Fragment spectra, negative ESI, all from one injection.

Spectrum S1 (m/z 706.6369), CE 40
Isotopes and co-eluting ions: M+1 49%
strong (>30%): 646.614 [C42H80NO3- loss of C2H4O2] 59.013 390.374 [C26H48NO-]
medium (5-30%): 237.222 [C16H29O-] 347.332 [C24H43O-] 263.238 [C18H31O-] 364.359 [C24H46NO-] 301.803
weak (<5%): 365.342 [C24H45O2-] 598.594 [C41H76NO- loss of C3H8O4]
Result: The ion is C44H84NO5-. Class: Sphingolipids. (p = 1.00). RT 8.0 min.

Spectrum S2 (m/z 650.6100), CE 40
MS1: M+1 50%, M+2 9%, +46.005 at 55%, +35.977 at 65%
strong (>30%): 650.610 [C41H80NO4- (precursor)]
medium (5-30%): 323.331 [C22H43O-] 301.805
weak (<5%): 351.327 [C23H43O2-] 394.369 [C25H48NO2-] 369.335 239.238 [C16H31O-] 69.971 266.248 [C17H32NO-] 106.009
Result: [M-H]- of Cer 41:1;O3, C41H81NO4. (p = 0.91). RT 8.0 min.

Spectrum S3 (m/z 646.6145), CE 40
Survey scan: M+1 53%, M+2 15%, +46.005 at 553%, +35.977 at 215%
strong (>30%): 646.615 [C42H80NO3- (precursor)] 390.374 [C26H48NO-]
medium (5-30%): 237.222 [C16H29O-] 347.331 [C24H43O-] 364.358 [C24H46NO-] 365.343 [C24H45O2-] 616.604 [C41H78NO2- loss of CH2O] 263.239 406.368 [C26H48NO2-]
weak (<5%): 266.249 [C17H32NO-] 614.588 [C41H76NO2- loss of CH4O] 301.803 598.594 [C41H76NO- loss of CH4O2]
Result: The ion is C42H80NO3-. Class: Sphingolipids. (p = 1.00). RT 8.0 min.

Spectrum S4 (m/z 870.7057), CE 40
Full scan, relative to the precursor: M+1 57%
strong (>30%): 810.684 [C48H92NO8- loss of C2H4O2] 71.013 648.631 [C42H82NO3-] 89.023 101.023
medium (5-30%): 113.023 119.034 [C4H7O4-] 392.390 [C26H50NO-] 179.055 [C6H11O6-] 301.777 85.028 349.346 [C24H45O-] 367.360 237.221 [C16H29O-]
Result: [M+CH3COO]- of HexCer 42:1;O2, C48H93NO8. (p = 0.98). RT 8.1 min.

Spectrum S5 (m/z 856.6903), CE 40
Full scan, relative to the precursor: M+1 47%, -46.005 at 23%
strong (>30%): 810.684 [C48H92NO8- loss of CH2O2] 648.630 [C42H82NO3-] 71.013 89.023 101.023
medium (5-30%): 392.390 [C26H50NO-] 119.034 [C4H7O4-] 113.023 [C5H5O3-] 367.359 179.056 [C6H11O6-] 85.029 [C4H5O2-] 301.801 237.222 [C16H29O-] 83.013 [C4H3O2-]
Result: The ion is C49H94NO10-. (p = 0.99). RT 8.1 min.

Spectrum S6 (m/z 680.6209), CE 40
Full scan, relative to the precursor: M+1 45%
strong (>30%): 620.599 [C40H78NO3- loss of C2H4O2] 59.013
medium (5-30%): 364.358 [C24H46NO-] 321.317 237.222 [C16H29O-] 301.784 392.391
Result: The ion is C42H82NO5-. Class: Sphingolipids. (p = 1.00). RT 8.1 min.

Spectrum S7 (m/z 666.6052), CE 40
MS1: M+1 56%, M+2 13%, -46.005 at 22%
strong (>30%): 620.598 [C40H78NO3- loss of CH2O2]
medium (5-30%): 364.360 59.013 [C2H3O2-] 301.770 301.812 620.706 332.240 587.340 257.152 343.777
Result: The ion is C41H80NO5-. Class: Sphingolipids. (p = 1.00). RT 8.1 min.

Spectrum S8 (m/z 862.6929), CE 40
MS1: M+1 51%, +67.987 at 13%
strong (>30%): 255.233 [C16H31O2-] 788.654 [C45H91NO7P- loss of C3H6O2] 339.326 [C22H43O2-] 301.773 301.816 78.958 [O3P-]
medium (5-30%): 711.599 821.841 311.294 151.043 184.066 204.229 95.025
Result: C48H97NO9P-; most likely C46H94NO7P as [M+CH3COO]-. No structure assigned. Class: Glycerophospholipids. (p = 0.93). RT 8.2 min.

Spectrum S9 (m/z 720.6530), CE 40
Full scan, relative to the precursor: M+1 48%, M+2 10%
strong (>30%): 660.630 [C43H82NO3- loss of C2H4O2] 59.013 404.390 [C27H50NO-] 301.802
medium (5-30%): 83.024 176.832 361.349 315.134 154.942
Result: The ion is C45H86NO5-. Class: Sphingolipids. (p = 0.97). RT 8.3 min.

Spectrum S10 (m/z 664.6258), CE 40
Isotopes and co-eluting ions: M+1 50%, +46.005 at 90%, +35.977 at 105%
strong (>30%): 664.625 [C42H82NO4- (precursor)]
medium (5-30%): 337.348 [C23H45O-]
weak (<5%): 237.222 [C16H29O-] 383.354 [C24H47O3-] 365.341 [C24H45O2-] 408.383 [C26H50NO2-] 266.248 [C17H32NO-] 239.238 [C16H31O-] 616.603 [C41H78NO2- loss of CH4O2] 424.380 [C26H50NO3-] 646.613 [C42H80NO3- loss of H2O] 263.239 [C18H31O-] 382.369 [C24H48NO2-] 166.152
Result: The ion is C42H82NO4-. (p = 1.00). RT 8.4 min.

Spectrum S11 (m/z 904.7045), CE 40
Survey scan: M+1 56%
strong (>30%): 255.233 [C16H31O2-] 830.664 [C47H93NO8P- loss of C3H6O2] 78.958 301.809 367.358 [C24H47O2-] 227.201 [C14H27O2-]
medium (5-30%): 301.767 168.042 395.390 511.013 326.023 192.050 [C6H10NO6-] 135.824 121.967
Result: PC 16:0_24:0, C48H96NO8P, [M+CH3COO]-; phosphatidylcholine by its class-specific fragments. RT 8.4 min.

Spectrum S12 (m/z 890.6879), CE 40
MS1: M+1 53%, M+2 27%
strong (>30%): 830.665 [C47H93NO8P- loss of C2H4O2] 255.233 [C16H31O2-] 78.958 367.357 [C24H47O2-] 227.201 [C14H27O2-]
medium (5-30%): 301.782 823.824 168.041 143.007 234.250
Result: Fragments are those of a phosphatidylcholine. Mass fits PC 16:0_24:0, C48H96NO8P, as [M+HCOO]-. The spectrum gives chain length, not branching or attachment site. RT 8.4 min.

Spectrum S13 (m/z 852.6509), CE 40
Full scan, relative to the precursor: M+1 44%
strong (>30%): 305.248 [C20H33O2-] 367.357 [C24H47O2-]
medium (5-30%): 61.987 301.809 301.769 78.958 [O3P-] 852.652 [C49H91NO8P- (precursor)] 355.987 240.787 457.873
Result: The ion is C49H91NO8P-. Class: Glycerophospholipids. (p = 0.95). RT 8.5 min.

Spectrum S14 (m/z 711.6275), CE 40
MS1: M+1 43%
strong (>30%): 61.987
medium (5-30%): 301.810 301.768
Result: No confident match or formula. RT 8.5 min.

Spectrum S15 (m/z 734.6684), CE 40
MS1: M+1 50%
strong (>30%): 674.646 [C44H84NO3- loss of C2H4O2] 59.013 418.406 [C28H52NO-]
medium (5-30%): 83.024 237.222 [C16H29O-] 375.362 [C26H47O-]
weak (<5%): 393.377 392.388 [C26H50NO-] 263.239
Result: The ion is C46H88NO5-. Class: Sphingolipids. (p = 0.99). RT 8.6 min.

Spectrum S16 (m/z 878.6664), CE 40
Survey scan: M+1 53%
strong (>30%): 303.233 [C20H31O2-] 395.388 [C26H51O2-]
medium (5-30%): 78.958 [O3P-] 878.669 [C51H93NO8P- (precursor)] 301.783 140.012 [C2H7NO4P-] 585.018 301.819 176.813 702.724 88.081
Result: PE 20:4_26:0, C51H94NO8P, [M-H]-; phosphatidylethanolamine by its class-specific fragments. Double-bond positions are not determined. RT 8.7 min.

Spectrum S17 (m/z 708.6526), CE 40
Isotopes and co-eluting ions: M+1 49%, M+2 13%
strong (>30%): 648.630 [C42H82NO3- loss of C2H4O2] 59.013
medium (5-30%): 392.390 [C26H50NO-] 349.349 237.221 [C16H29O-]
weak (<5%): 263.239
Result: The ion is C44H86NO5-. Class: Sphingolipids. (p = 1.00). RT 8.7 min.

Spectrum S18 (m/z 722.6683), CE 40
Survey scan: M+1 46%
strong (>30%): 662.646 [C43H84NO3- loss of C2H4O2] 59.013 406.405 [C27H52NO-]
medium (5-30%): 301.800 363.363 [C25H47O-] 237.222 [C16H29O-] 380.388 [C25H50NO-]
weak (<5%): 628.505 711.251 381.371
Result: The ion is C45H88NO5-. Class: Sphingolipids. (p = 1.00). RT 9.0 min.

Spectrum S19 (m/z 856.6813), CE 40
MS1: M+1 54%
strong (>30%): 281.249 [C18H33O2-] 395.389 [C26H51O2-]
medium (5-30%): 856.683 [C49H95NO8P- (precursor)] 78.958 301.793
weak (<5%): 140.011 [C2H7NO4P-] 548.551
Result: Fragments are those of a phosphatidylethanolamine. Mass fits PE 18:1_26:0, C49H96NO8P, as [M-H]-. Chain lengths come from the fragments; sn-positions and double-bond positions are open. RT 9.2 min.

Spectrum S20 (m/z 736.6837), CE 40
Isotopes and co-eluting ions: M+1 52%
strong (>30%): 676.662 [C44H86NO3- loss of C2H4O2] 59.013 420.420 [C28H54NO-]
medium (5-30%): 377.380 301.781 237.222 [C16H29O-]
Result: The ion is C46H90NO5-. Class: Sphingolipids. (p = 1.00). RT 9.3 min.

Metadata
Organism: Homo sapiens; Rickettsia parkeri
Mass spectrometer: Thermo Q Exactive HF hybrid Orbitrap
Study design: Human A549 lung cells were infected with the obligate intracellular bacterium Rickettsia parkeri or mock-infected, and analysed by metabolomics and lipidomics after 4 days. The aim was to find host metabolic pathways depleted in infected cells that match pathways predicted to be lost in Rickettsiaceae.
Run details: material: A549 cells; strain: A549; treatment: Rickettsia parkeri infection; time: 4 days
Title: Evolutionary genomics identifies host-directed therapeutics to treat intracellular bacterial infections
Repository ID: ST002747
